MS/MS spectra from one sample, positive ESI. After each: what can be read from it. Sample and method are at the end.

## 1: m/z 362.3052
(362.3050;100) C23H40NO2+ precursor;(260.1772;6) C17H24O2+•;(254.2475;6) C16H32NO+;(244.2268;8) C14H30NO2+;(167.0701;12);(143.0701;5);(109.1011;5) C8H13+;(97.0647;10) C6H9O+
(95.0854;6) C7H11+;(91.0541;29) C7H7+;(85.0647;6) C5H9O+;(81.0698;5) C6H9+;(71.0491;6) C4H7O+;(58.0654;17) C3H8N+
Interpretation: Likely formula C23H40NO2 ([M]+, ion C23H40NO2+). Class: Benzene and substituted derivatives. Elutes at 4.6 min.
Ranked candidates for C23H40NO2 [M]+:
- C[N+](C)(CCCCCCCCCCCCCC(=O)O)Cc1ccccc1 16%
- none of these 84%

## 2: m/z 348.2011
(313.1640;100) C16H25O6+ (H2O + NH3 lost);(295.1535;69) C16H23O5+ (2 H2O + NH3 lost);(277.1430;34) C16H21O4+ (H9NO3 lost);(201.1118;53) C10H17O4+;(185.1170;64) C10H17O3+;(167.1064;53) C10H15O2+;(167.0700;58) C9H11O3+;(149.0959;27) C10H13O+
(143.0701;46) C7H11O3+;(139.1115;40) C9H15O+;(139.0752;28) C8H11O2+;(129.0544;38) C6H9O3+;(111.0439;92) C6H7O2+;(101.0596;27) C5H9O2+
Interpretation: Likely formula C16H26O7 ([M+NH4]+, ion C16H30NO7+). Elutes at 4.2 min.

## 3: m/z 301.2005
(301.2007;100) C16H29O5+ precursor;(245.1744;74) C13H25O4+ (C3H4O lost);(237.1845;27) C15H25O2+ (CH2O2 + H2O lost);(181.1584;30) C12H21O+;(173.1322;21) C13H17+;(163.1479;60) C12H19+;(160.0966;18);(121.1010;22) C9H13+
(107.0854;25) C8H11+;(97.1011;24) C7H13+;(95.0854;38) C7H11+;(83.0854;34) C6H11+;(81.0698;41) C6H9+;(69.0699;18) C5H9+
Interpretation: Level 3: related to the [M+H]+ ion of Brassylic acid, O=C(O)CCCCCCCCCCCC(=O)O, with +C3H4O (+56.0262 Da). Formula C16H28O5, [M+H]+. Treat the relationship as a lead only. Elutes at 4.8 min.

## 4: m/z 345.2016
(327.1914;27) C16H27N2O5+ (H2O lost);(213.1598;89) C11H21N2O2+;(170.1537;64) C10H20NO+;(153.1272;73) C10H17O+;(143.0702;25) C7H11O3+;(135.1166;52) C10H15+;(115.0388;52) C5H7O3+;(111.0440;26) C6H7O2+
(97.0647;22) C6H9O+;(95.0854;32) C7H11+;(87.0439;44) C4H7O2+;(81.0698;28) C6H9+;(69.0699;32) C5H9+;(61.0398;100)
Interpretation: Likely formula C16H28N2O6 ([M+H]+, ion C16H29N2O6+). Elutes at 4.6 min.

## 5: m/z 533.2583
(387.2005;53) C19H31O8+;(369.1901;53) C19H29O7+;(359.1693;23) C17H27O8+;(227.1273;68) C12H19O4+;(213.1117;100) C11H17O4+;(199.0962;32) C10H15O4+;(189.1118;27) C9H17O4+;(185.0806;35) C9H13O4+
(175.0963;41) C8H15O4+;(143.0701;29) C7H11O3+;(125.0959;24) C8H13O+;(111.0802;20) C7H11O+;(111.0438;19) C6H7O2+;(83.0854;29) C6H11+
Interpretation: Best ion formula, uncertain: C25H41O12+. Elutes at 4.9 min.

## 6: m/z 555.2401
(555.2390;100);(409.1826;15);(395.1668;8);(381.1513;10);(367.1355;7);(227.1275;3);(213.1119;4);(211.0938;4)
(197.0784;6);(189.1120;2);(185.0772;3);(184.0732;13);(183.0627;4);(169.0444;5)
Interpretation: Unassigned. Elutes at 4.9 min.

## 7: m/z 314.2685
(314.2690;46) C18H36NO3+ precursor;(160.1328;12) C8H18NO2+;(156.1461;6);(155.1427;100) C10H19O+;(149.0594;18);(113.0959;5) C7H13O+;(95.0854;6) C7H11+;(81.0697;5) C6H9+
(71.0491;8) C4H7O+
Interpretation: Composition C18H36NO3+; not identified further. Elutes at 4.2 min.

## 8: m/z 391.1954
(373.1849;55) C18H29O8+ (H2O lost);(245.1379;39) C12H21O5+;(228.1308;8);(227.1274;100) C12H19O4+;(203.0911;19) C9H15O5+;(189.1118;42) C9H17O4+;(185.0806;25) C9H13O4+;(171.1012;8) C9H15O3+
(149.0231;21) C8H5O3+;(129.0544;17) C6H9O3+;(125.0959;38) C8H13O+;(111.0439;29) C6H7O2+;(101.0596;19) C5H9O2+;(97.1011;22) C7H13+
Interpretation: Best ion formula, uncertain: C18H31O9+. Another ion of the same compound would help confirm this. Elutes at 4.1 min.

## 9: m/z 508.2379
(346.1567;10);(345.1536;100) C16H25O8+;(331.1379;24) C15H23O8+;(327.1431;32) C16H23O7+;(217.1065;34) C10H17O5+;(203.0910;34) C9H15O5+;(199.0962;66) C10H15O4+;(185.0806;78) C9H13O4+
(161.0808;12) C7H13O4+;(147.0649;10) C6H11O4+;(143.0700;31) C7H11O3+;(129.0544;20) C6H9O3+;(111.0439;25) C6H7O2+;(101.0596;14) C5H9O2+
Interpretation: Likely formula C22H34O12 ([M+NH4]+, ion C22H38NO12+). Elutes at 4.2 min.

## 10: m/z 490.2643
(472.2534;41) C23H38NO9+ (H2O lost);(302.1593;22) C14H24NO6+;(284.1488;23) C14H22NO5+;(245.1380;54) C12H21O5+;(228.1225;57) C11H18NO4+;(227.1274;55) C12H19O4+;(213.1118;11) C11H17O4+;(200.1278;43) C10H18NO3+
(189.1119;100) C9H17O4+;(182.1173;60) C10H16NO2+;(171.1013;16) C9H15O3+;(125.0959;46) C8H13O+;(97.1011;26) C7H13+;(83.0854;13) C6H11+
Interpretation: Composition C23H40NO10+; not identified further. Class: Carboxylic acids and derivatives. Elutes at 4.4 min.

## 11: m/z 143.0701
(143.0701;54) C7H11O3+ precursor;(125.0958;25);(125.0595;43) C7H9O2+ (H2O lost);(125.0231;25);(120.0234;13);(107.0853;12);(97.1010;51);(97.0647;100) C6H9O+ (CH2O2 lost)
(83.0854;28);(83.0490;67) C5H7O+ (C2H4O2 lost);(81.0698;27) C6H9+ (CH2O3 lost);(79.0541;21) C6H7+ (CH2O2 + H2O lost);(71.0491;13) C4H7O+ (C3H4O2 lost);(55.0545;62) C4H7+ (C3H4O3 lost)
Interpretation: Composition C7H11O3+; not identified further. Elutes at 4.1 min.

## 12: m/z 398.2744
(381.2472;6) C18H37O8+ (NH3 lost);(189.1121;9) C9H17O4+;(132.0734;5);(131.0701;100) C6H11O3+;(117.0908;7) C6H13O2+;(103.0752;16) C5H11O2+;(101.0596;14) C5H9O2+;(87.0439;7) C4H7O2+
(59.0493;68) C3H7O+
Interpretation: Likely formula C18H36O8 ([M+NH4]+, ion C18H40NO8+). Class: Organooxygen compounds. Elutes at 4.2 min.
Ranked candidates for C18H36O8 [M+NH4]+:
- CC(O)COC(C)COC(C)COC(C)COC(C)COC(C)C(=O)O (in silico) 20%
- CC(O)COC(C)COC(C)COC(C)C(=O)OC(C)COC(C)CO 3%
- none of these 77%

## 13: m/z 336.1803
(336.1834;41) C18H26NO5+ precursor;(318.1707;7) C18H24NO4+ (H2O lost);(290.1747;19) C17H24NO3+ (CH2O2 lost);(272.1640;35) C17H22NO2+ (CH2O2 + H2O lost);(229.1419;7);(166.0859;27) C9H12NO2+;(125.0959;11) C8H13O+;(120.0806;100) C8H10N+
(107.0853;7) C8H11+;(99.0440;6) C5H7O2+;(97.1010;7) C7H13+;(95.0854;7) C7H11+;(91.0541;9) C7H7+;(87.0439;9) C4H7O2+
Interpretation: Likely formula C18H25NO5 ([M+H]+, ion C18H26NO5+). Class: Carboxylic acids and derivatives. Elutes at 4.3 min.
Ranked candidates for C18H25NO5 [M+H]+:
- 9-[[(1S)-1-carboxy-2-phenylethyl]amino]-9-oxononanoic acid, O=C(O)CCCCCCCC(=O)NC(Cc1ccccc1)C(=O)O (in silico) 19%
- none of these 81%

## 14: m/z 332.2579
(332.2574;100) C21H34NO2+ precursor;(240.1953;19) C14H26NO2+ (C7H8 lost);(197.1533;25) C12H21O2+;(169.1219;4) C10H17O2+;(151.1115;5) C10H15O+;(149.0594;7) C9H9O2+;(133.1009;4) C10H13+;(123.1166;5) C9H15+
(116.0704;11) C5H10NO2+;(111.0439;4) C6H7O2+;(97.0646;59) C6H9O+;(91.0541;28) C7H7+;(81.0698;5) C6H9+;(58.0653;6) C3H8N+
Interpretation: Composition C21H34NO2+; not identified further. Elutes at 4.3 min.

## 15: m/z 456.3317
(456.3311;68) C25H46NO6+ precursor;(439.3251;6);(438.3209;42) C25H44NO5+ (H2O lost);(141.1466;5);(140.1432;100) C9H18N+;(123.1167;14) C9H15+;(97.0648;6) C6H9O+;(95.0854;4) C7H11+
(84.0807;7) C5H10N+;(81.0698;9) C6H9+;(58.0653;94) C3H8N+
Interpretation: Likely formula C25H45NO6 ([M+H]+, ion C25H46NO6+). Elutes at 4.7 min.

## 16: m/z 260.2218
(260.2217;100) C14H30NO3+ precursor;(225.1476;3);(161.1323;2) C12H17+ (C2H13NO3 lost);(121.1011;2) C9H13+;(104.0705;37) C4H10NO2+;(101.0597;4) C5H9O2+;(97.1011;5) C7H13+;(95.0854;5) C7H11+
(83.0854;8) C6H11+;(81.0698;3) C6H9+;(69.0699;5) C5H9+;(62.0602;2) C2H8NO+;(58.0653;13) C3H8N+;(55.0545;4) C4H7+
Interpretation: Composition C14H30NO3+; not identified further. Class: Carboxylic acids and derivatives. Elutes at 4.2 min.

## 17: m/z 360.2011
(342.1906;39) C17H28NO6+ (H2O lost);(303.1797;42) C15H27O6+ (C2H3NO lost);(256.2267;100);(238.2162;43) C15H28NO+;(175.0965;31) C8H15O4+;(157.1221;39) C9H17O2+;(147.0649;43) C6H11O4+;(139.1115;55) C9H15O+
(129.0544;67) C6H9O3+;(111.0439;71) C6H7O2+;(101.0596;62) C5H9O2+;(83.0854;51) C6H11+;(76.0392;68) C2H6NO2+;(69.0698;30) C5H9+
Interpretation: Likely formula C17H29NO7 ([M+H]+, ion C17H30NO7+). Class: Carboxylic acids and derivatives. Elutes at 4.2 min.

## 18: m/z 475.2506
(475.2507;100) C21H40NaO10+ precursor;(458.2369;2);(287.1456;1) C12H24NaO6+;(245.1379;1) C12H21O5+;(228.1224;1);(227.1274;1) C12H19O4+;(216.1307;2);(215.1275;11) C11H19O4+
(213.1116;2) C11H17O4+;(189.1118;2) C9H17O4+;(182.1173;2);(175.0964;1) C8H15O4+;(125.0959;2) C8H13O+;(83.0854;1) C6H11+
Interpretation: Likely formula C21H40O10 ([M+Na]+, ion C21H40NaO10+). Another ion of the same compound would help confirm this. Elutes at 4.2 min.

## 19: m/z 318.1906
(301.1642;61) C15H25O6+ (NH3 lost);(283.1537;20) C15H23O5+ (H2O + NH3 lost);(265.1429;26) C15H21O4+ (2 H2O + NH3 lost);(226.1798;21) C13H24NO2+ (C2H4O4 lost);(173.1170;47) C9H17O3+;(173.0811;12) C8H13O4+;(155.1064;100) C9H15O2+;(137.0959;62) C9H13O+
(119.0854;28) C9H11+;(111.0439;18) C6H7O2+;(109.1011;12) C8H13+;(101.0596;10) C5H9O2+;(95.0854;23) C7H11+;(93.0697;9) C7H9+
Interpretation: Composition C15H28NO6+; not identified further. Elutes at 4.3 min.

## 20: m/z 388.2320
(370.2221;73) C19H32NO6+ (H2O lost);(313.2006;76) C17H29O5+ (C2H5NO2 lost);(185.1534;65) C11H21O2+;(167.1428;63) C11H19O+;(149.1324;66) C11H17+;(147.0651;55) C6H11O4+;(143.0701;46) C7H11O3+;(129.0545;88) C6H9O3+
(111.0439;93) C6H7O2+;(101.0597;78) C5H9O2+;(83.0854;52) C6H11+;(81.0698;38) C6H9+;(76.0393;100) C2H6NO2+;(69.0699;39) C5H9+
Interpretation: Likely formula C19H33NO7 ([M+H]+, ion C19H34NO7+). Elutes at 4.8 min.
Ranked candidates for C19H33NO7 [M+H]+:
- O=C(O)CCCCC(=O)OCCCCCCCCCCC(=O)NCC(=O)O (in silico) 15%
- none of these 85%

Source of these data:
Source given for the study: built environment
MS platform: Q Exactive
Extract: 50% ethanol
Method: C18 positive ESI Q Exactive Plus
Setting: research building
Material: metal surface swab
Surface location: stair_handrail
Study: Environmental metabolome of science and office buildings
Keywords: built environment
Accession: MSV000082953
